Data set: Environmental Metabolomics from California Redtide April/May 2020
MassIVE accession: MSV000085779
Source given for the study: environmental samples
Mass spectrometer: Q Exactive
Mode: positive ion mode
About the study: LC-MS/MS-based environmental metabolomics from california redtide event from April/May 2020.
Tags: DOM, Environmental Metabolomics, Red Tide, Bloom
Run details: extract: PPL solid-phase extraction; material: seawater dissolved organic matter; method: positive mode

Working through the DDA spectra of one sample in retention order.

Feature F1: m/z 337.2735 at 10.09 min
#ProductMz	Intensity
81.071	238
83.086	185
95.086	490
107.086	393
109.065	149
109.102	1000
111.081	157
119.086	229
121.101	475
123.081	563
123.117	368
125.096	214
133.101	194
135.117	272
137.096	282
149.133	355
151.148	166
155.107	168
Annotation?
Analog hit: FA 20:3 | [M+H]+ | delta +30.0106 | +CH2O. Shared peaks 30, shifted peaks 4. That gives C21H36O3 ([M+H]+). The formula is firmer than the structure.
Peak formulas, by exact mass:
81.071 C6H9+
83.086 C6H11+
95.086 C7H11+
107.086 C8H11+
109.065 C7H9O+
109.102 C8H13+
111.081 C7H11O+
119.086 C9H11+
123.117 C9H15+
125.096 C8H13O+
135.117 C10H15+
149.133 C11H17+
151.148 C11H19+

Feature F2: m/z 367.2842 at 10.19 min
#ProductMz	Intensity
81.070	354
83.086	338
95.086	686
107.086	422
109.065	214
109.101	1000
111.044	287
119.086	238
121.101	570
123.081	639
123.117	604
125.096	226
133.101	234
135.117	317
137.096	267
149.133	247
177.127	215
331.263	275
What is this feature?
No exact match. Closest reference: FA 18:1;O2 ([M+H-H2O]+ 297.2424), shifted by +70.0419 (+C4H6O). (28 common, 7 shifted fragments) Ion formula C22H39O4+. The link is tentative.
Peak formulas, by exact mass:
81.070 C6H9+
83.086 C6H11+
95.086 C7H11+
107.086 C8H11+
109.101 C8H13+
119.086 C9H11+
123.117 C9H15+
125.096 C8H13O+
135.117 C10H15+
149.133 C11H17+
177.127 C12H17O+
331.263 C22H35O2+

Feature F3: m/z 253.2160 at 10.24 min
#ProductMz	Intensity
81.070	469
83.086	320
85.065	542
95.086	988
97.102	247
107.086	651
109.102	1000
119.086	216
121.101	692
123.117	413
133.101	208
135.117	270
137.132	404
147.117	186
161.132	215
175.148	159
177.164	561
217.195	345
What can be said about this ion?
Composition C16H29O2+; not identified further.
Peak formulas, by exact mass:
81.070 C6H9+
83.086 C6H11+
85.065 C5H9O+
95.086 C7H11+
97.102 C7H13+
107.086 C8H11+
109.102 C8H13+
119.086 C9H11+
123.117 C9H15+
135.117 C10H15+
137.132 C10H17+
175.148 C13H19+
177.164 C13H21+
217.195 C16H25+

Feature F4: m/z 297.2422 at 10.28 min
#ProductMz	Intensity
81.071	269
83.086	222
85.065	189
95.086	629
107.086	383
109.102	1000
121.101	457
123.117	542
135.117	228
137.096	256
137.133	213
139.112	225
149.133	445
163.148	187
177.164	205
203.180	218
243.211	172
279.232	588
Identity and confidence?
Composition C18H33O3+; not identified further.
Peak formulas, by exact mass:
81.071 C6H9+
83.086 C6H11+
85.065 C5H9O+
95.086 C7H11+
107.086 C8H11+
109.102 C8H13+
123.117 C9H15+
135.117 C10H15+
137.133 C10H17+
139.112 C9H15O+
149.133 C11H17+
163.148 C12H19+
177.164 C13H21+
203.180 C15H23+
243.211 C18H27+
279.232 C18H31O2+

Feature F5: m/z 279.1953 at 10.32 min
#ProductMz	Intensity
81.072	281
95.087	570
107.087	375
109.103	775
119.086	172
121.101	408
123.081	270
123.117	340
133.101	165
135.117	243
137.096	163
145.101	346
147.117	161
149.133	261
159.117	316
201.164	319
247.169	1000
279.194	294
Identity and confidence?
Composition C17H27O3+; not identified further.
Peak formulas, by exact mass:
119.086 C9H11+
123.117 C9H15+
135.117 C10H15+
147.117 C11H15+
149.133 C11H17+
159.117 C12H15+
201.164 C15H21+
247.169 C16H23O2+
279.194 C17H27O3+ precursor

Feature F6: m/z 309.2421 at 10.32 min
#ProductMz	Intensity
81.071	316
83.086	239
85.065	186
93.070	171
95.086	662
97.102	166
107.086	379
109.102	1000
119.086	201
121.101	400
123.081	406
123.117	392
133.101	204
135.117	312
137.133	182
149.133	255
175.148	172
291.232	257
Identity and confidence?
Composition C19H33O3+; not identified further.
Peak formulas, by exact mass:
81.071 C6H9+
83.086 C6H11+
85.065 C5H9O+
93.070 C7H9+
95.086 C7H11+
97.102 C7H13+
107.086 C8H11+
109.102 C8H13+
119.086 C9H11+
123.117 C9H15+
135.117 C10H15+
137.133 C10H17+
149.133 C11H17+
175.148 C13H19+
291.232 C19H31O2+

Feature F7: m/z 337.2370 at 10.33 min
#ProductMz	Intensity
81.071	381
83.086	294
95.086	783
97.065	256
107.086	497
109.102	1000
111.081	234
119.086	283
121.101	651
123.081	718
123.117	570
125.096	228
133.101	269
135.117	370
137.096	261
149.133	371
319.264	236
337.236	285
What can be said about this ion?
Composition C20H33O4+; not identified further.
Peak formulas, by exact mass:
81.071 C6H9+
83.086 C6H11+
95.086 C7H11+
97.065 C6H9O+
107.086 C8H11+
109.102 C8H13+
111.081 C7H11O+
119.086 C9H11+
123.117 C9H15+
125.096 C8H13O+
135.117 C10H15+
149.133 C11H17+
337.236 C20H33O4+ precursor

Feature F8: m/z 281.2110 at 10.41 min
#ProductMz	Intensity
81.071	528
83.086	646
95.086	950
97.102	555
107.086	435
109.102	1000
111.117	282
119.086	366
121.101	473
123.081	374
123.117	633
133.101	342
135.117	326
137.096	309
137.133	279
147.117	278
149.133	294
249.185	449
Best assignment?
Composition C17H29O3+; not identified further.
Peak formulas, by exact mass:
81.071 C6H9+
83.086 C6H11+
95.086 C7H11+
97.102 C7H13+
107.086 C8H11+
109.102 C8H13+
111.117 C8H15+
119.086 C9H11+
123.117 C9H15+
135.117 C10H15+
137.133 C10H17+
147.117 C11H15+
149.133 C11H17+
249.185 C16H25O2+

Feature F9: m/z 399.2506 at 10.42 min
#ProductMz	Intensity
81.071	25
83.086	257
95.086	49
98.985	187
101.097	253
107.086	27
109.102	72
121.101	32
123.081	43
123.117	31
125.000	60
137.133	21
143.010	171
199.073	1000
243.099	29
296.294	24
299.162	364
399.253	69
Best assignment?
C18H39O7P, [M+H]+: Tri(butoxyethyl)phosphate or an isomer (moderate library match). O(CCOCCCC)P(=O)(OCCOCCCC)OCCOCCCC.
Peak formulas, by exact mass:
83.086 C6H11+
98.985 H4O4P+
101.097 C6H13O+
125.000 C2H6O4P+
143.010 C2H8O5P+
199.073 C6H16O5P+
243.099 C8H20O6P+
299.162 C12H28O6P+
399.253 C18H40O7P+ precursor

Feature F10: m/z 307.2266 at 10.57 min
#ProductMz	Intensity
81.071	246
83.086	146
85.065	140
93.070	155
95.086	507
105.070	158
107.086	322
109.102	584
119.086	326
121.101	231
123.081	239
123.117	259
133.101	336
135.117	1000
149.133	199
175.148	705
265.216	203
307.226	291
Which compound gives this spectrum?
Composition C19H31O3+; not identified further.
Peak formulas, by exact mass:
81.071 C6H9+
83.086 C6H11+
85.065 C5H9O+
93.070 C7H9+
95.086 C7H11+
105.070 C8H9+
107.086 C8H11+
109.102 C8H13+
119.086 C9H11+
123.117 C9H15+
135.117 C10H15+
149.133 C11H17+
175.148 C13H19+
265.216 C17H29O2+
307.226 C19H31O3+ precursor

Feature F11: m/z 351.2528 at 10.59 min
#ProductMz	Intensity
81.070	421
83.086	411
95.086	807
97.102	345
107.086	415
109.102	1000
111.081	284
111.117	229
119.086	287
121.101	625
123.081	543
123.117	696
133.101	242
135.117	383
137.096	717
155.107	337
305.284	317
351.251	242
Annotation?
Composition C21H35O4+; not identified further.
Peak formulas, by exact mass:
81.070 C6H9+
83.086 C6H11+
95.086 C7H11+
97.102 C7H13+
107.086 C8H11+
109.102 C8H13+
111.081 C7H11O+
111.117 C8H15+
119.086 C9H11+
123.117 C9H15+
135.117 C10H15+
155.107 C9H15O2+
351.251 C21H35O4+ precursor
Possible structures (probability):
CCC1OC(=O)C(C)C(O)C(C)C(O)C(C)CC(C)C(=O)C(C)=CC1C as [M+H-H2O]+, p=6%
CCC1OC(=O)C(C)=CC(C)C(O)C(C)CC(C)C(=O)C(C)=CC1C as [M+H]+, p=4%
other, p=90%

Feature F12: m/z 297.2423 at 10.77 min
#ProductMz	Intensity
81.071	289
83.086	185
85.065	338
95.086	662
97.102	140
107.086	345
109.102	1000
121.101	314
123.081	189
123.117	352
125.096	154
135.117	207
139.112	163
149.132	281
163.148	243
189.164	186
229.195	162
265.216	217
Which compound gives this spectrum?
Composition C18H33O3+; not identified further.
Peak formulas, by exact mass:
81.071 C6H9+
83.086 C6H11+
85.065 C5H9O+
95.086 C7H11+
97.102 C7H13+
107.086 C8H11+
109.102 C8H13+
123.117 C9H15+
125.096 C8H13O+
135.117 C10H15+
139.112 C9H15O+
149.132 C11H17+
163.148 C12H19+
229.195 C17H25+
265.216 C17H29O2+

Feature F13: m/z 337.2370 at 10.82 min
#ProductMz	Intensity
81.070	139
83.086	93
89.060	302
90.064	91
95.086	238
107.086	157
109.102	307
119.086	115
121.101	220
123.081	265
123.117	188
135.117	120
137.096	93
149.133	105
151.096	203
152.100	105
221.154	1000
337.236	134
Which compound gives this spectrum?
Composition C20H33O4+; not identified further.
Peak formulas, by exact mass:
81.070 C6H9+
83.086 C6H11+
95.086 C7H11+
107.086 C8H11+
109.102 C8H13+
119.086 C9H11+
123.117 C9H15+
135.117 C10H15+
149.133 C11H17+
151.096 C6H15O4+
221.154 C14H21O2+
337.236 C20H33O4+ precursor

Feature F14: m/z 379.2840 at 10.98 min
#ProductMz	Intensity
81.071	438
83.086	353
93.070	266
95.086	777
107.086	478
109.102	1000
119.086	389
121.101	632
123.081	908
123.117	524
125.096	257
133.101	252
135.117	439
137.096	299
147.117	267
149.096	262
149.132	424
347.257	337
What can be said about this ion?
Composition C23H39O4+; not identified further.
Peak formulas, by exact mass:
81.071 C6H9+
83.086 C6H11+
93.070 C7H9+
95.086 C7H11+
107.086 C8H11+
109.102 C8H13+
119.086 C9H11+
123.117 C9H15+
125.096 C8H13O+
135.117 C10H15+
147.117 C11H15+
149.132 C11H17+

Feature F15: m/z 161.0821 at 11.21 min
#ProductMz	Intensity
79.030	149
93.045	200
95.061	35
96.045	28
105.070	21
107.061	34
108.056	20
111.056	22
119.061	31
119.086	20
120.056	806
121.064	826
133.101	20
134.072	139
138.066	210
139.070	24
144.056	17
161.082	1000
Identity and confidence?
Composition C8H9N4+; not identified further.
Peak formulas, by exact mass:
79.030 C4H3N2+
93.045 C5H5N2+
95.061 C5H7N2+
107.061 C6H7N2+
120.056 C6H6N3+
121.064 C6H7N3+•
134.072 C7H8N3+
161.082 C8H9N4+ precursor

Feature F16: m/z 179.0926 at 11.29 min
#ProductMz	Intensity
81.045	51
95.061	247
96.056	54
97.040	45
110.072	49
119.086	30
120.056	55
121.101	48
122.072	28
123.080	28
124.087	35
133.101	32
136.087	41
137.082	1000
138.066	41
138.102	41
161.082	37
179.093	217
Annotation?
Composition C8H11N4O+; not identified further.
Peak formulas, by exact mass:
81.045 C4H5N2+
95.061 C5H7N2+
96.056 C4H6N3+
97.040 C4H5N2O+
110.072 C5H8N3+
120.056 C6H6N3+
136.087 C7H10N3+
137.082 C6H9N4+
138.066 C6H8N3O+
179.093 C8H11N4O+ precursor

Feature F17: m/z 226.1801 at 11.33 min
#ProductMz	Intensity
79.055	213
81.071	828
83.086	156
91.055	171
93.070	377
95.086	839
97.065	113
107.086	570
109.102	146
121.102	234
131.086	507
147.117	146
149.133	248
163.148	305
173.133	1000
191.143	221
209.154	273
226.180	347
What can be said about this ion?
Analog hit: Brassylic acid | O=C(O)CCCCCCCCCCCC(=O)O | [M+H-H2O]+ | delta -0.9840 | +HN -O. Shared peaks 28, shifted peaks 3. Ion formula C13H24NO2+. Probably O replaced by NH (such as acid to amide); the site is not known. The scaffold is a hypothesis.
Peak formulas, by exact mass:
79.055 C6H7+
81.071 C6H9+
83.086 C6H11+
91.055 C7H7+
93.070 C7H9+
95.086 C7H11+
97.065 C6H9O+
107.086 C8H11+
109.102 C8H13+
131.086 C10H11+
147.117 C11H15+
149.133 C11H17+
163.148 C12H19+
173.133 C13H17+
191.143 C13H19O+
209.154 C13H21O2+
226.180 C13H24NO2+ precursor

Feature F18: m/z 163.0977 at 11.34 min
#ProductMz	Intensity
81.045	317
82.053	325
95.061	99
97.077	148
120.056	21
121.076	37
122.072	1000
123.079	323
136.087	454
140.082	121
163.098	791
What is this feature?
Composition C8H11N4+; not identified further.
Peak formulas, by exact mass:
81.045 C4H5N2+
95.061 C5H7N2+
97.077 C5H9N2+
122.072 C6H8N3+
136.087 C7H10N3+
163.098 C8H11N4+ precursor

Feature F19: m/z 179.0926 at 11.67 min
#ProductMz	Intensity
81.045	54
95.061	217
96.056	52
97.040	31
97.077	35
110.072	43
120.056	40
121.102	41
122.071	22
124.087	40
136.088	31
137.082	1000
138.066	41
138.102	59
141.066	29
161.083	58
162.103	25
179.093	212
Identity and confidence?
Composition C8H11N4O+; not identified further.
Peak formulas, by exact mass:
81.045 C4H5N2+
95.061 C5H7N2+
96.056 C4H6N3+
110.072 C5H8N3+
124.087 C6H10N3+
137.082 C6H9N4+
138.066 C6H8N3O+
161.083 C8H9N4+
179.093 C8H11N4O+ precursor

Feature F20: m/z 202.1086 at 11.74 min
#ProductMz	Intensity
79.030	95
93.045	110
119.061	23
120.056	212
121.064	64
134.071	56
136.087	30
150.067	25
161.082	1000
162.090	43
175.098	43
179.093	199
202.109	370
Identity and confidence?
Composition C10H12N5+; not identified further.
Peak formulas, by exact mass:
79.030 C4H3N2+
93.045 C5H5N2+
120.056 C6H6N3+
134.071 C7H8N3+
161.082 C8H9N4+
175.098 C9H11N4+
202.109 C10H12N5+ precursor

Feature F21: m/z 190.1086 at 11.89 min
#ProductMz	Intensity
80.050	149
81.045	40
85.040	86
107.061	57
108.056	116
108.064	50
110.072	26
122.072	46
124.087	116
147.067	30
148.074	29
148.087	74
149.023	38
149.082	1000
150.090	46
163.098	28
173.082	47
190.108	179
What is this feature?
Composition C9H12N5+; not identified further.
Peak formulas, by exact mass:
80.050 C5H6N+
81.045 C4H5N2+
107.061 C6H7N2+
108.056 C5H6N3+
122.072 C6H8N3+
124.087 C6H10N3+
148.087 C8H10N3+
149.082 C7H9N4+
173.082 C9H9N4+
190.108 C9H12N5+ precursor

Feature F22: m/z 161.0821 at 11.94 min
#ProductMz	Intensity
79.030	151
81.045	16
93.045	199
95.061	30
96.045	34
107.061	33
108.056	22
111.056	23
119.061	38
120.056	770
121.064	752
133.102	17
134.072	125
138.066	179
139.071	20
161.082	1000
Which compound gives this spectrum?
Composition C8H9N4+; not identified further.
Peak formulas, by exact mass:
79.030 C4H3N2+
93.045 C5H5N2+
107.061 C6H7N2+
119.061 C7H7N2+
120.056 C6H6N3+
121.064 C6H7N3+•
134.072 C7H8N3+
161.082 C8H9N4+ precursor

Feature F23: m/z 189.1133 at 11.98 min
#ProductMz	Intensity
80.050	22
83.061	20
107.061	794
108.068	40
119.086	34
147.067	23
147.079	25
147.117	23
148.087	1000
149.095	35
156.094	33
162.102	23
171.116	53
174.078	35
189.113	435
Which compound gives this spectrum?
Composition C10H13N4+; not identified further.
Peak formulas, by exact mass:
107.061 C6H7N2+
148.087 C8H10N3+
189.113 C10H13N4+ precursor

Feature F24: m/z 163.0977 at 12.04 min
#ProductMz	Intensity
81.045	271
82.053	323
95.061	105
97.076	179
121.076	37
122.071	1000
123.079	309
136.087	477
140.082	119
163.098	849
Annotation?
Composition C8H11N4+; not identified further.
Peak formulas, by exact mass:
81.045 C4H5N2+
95.061 C5H7N2+
97.076 C5H9N2+
122.071 C6H8N3+
136.087 C7H10N3+
163.098 C8H11N4+ precursor

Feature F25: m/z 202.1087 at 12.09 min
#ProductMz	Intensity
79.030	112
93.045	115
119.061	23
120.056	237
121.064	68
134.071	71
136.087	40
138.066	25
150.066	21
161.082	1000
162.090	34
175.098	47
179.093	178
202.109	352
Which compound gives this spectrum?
Composition C10H12N5+; not identified further.
Peak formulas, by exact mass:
79.030 C4H3N2+
93.045 C5H5N2+
120.056 C6H6N3+
134.071 C7H8N3+
136.087 C7H10N3+
161.082 C8H9N4+
175.098 C9H11N4+
202.109 C10H12N5+ precursor

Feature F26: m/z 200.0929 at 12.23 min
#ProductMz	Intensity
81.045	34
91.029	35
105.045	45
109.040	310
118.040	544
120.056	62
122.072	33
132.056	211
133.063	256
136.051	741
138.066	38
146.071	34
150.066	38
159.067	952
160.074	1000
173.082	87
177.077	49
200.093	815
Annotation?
Composition C10H10N5+; not identified further.
Peak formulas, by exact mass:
105.045 C6H5N2+
118.040 C6H4N3+
120.056 C6H6N3+
132.056 C7H6N3+
133.063 C7H7N3+•
159.067 C8H7N4+
160.074 C8H8N4+•
173.082 C9H9N4+
200.093 C10H10N5+ precursor

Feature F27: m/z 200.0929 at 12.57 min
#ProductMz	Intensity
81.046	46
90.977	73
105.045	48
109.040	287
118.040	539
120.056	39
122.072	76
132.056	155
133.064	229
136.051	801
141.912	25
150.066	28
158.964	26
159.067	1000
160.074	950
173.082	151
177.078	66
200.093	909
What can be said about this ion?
Composition C10H10N5+; not identified further.
Peak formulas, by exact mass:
81.046 C4H5N2+
105.045 C6H5N2+
118.040 C6H4N3+
122.072 C6H8N3+
132.056 C7H6N3+
133.064 C7H7N3+•
159.067 C8H7N4+
160.074 C8H8N4+•
173.082 C9H9N4+
200.093 C10H10N5+ precursor

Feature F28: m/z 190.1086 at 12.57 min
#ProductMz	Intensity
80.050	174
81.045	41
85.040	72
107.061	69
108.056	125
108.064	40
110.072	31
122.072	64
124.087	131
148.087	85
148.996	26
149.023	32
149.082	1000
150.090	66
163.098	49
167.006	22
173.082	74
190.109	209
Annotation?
Composition C9H12N5+; not identified further.
Peak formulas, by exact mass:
80.050 C5H6N+
81.045 C4H5N2+
107.061 C6H7N2+
108.056 C5H6N3+
122.072 C6H8N3+
124.087 C6H10N3+
148.087 C8H10N3+
149.082 C7H9N4+
163.098 C8H11N4+
173.082 C9H9N4+
190.109 C9H12N5+ precursor

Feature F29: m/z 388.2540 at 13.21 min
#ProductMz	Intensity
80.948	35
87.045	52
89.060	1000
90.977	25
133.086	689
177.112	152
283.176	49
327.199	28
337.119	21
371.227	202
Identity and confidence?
[M+NH4]+ of C16H34O9: Octaethylene glycol, OCCOCCOCCOCCOCCOCCOCCOCCO, or an isomer much like it. Class: Organooxygen compounds.
Peak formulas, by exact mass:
87.045 C4H7O2+
89.060 C4H9O2+
177.112 C8H17O4+
283.176 C12H27O7+
Possible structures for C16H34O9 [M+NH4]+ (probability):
Octaethylene glycol, OCCOCCOCCOCCOCCOCCOCCOCCO, p=45%
other, p=55%
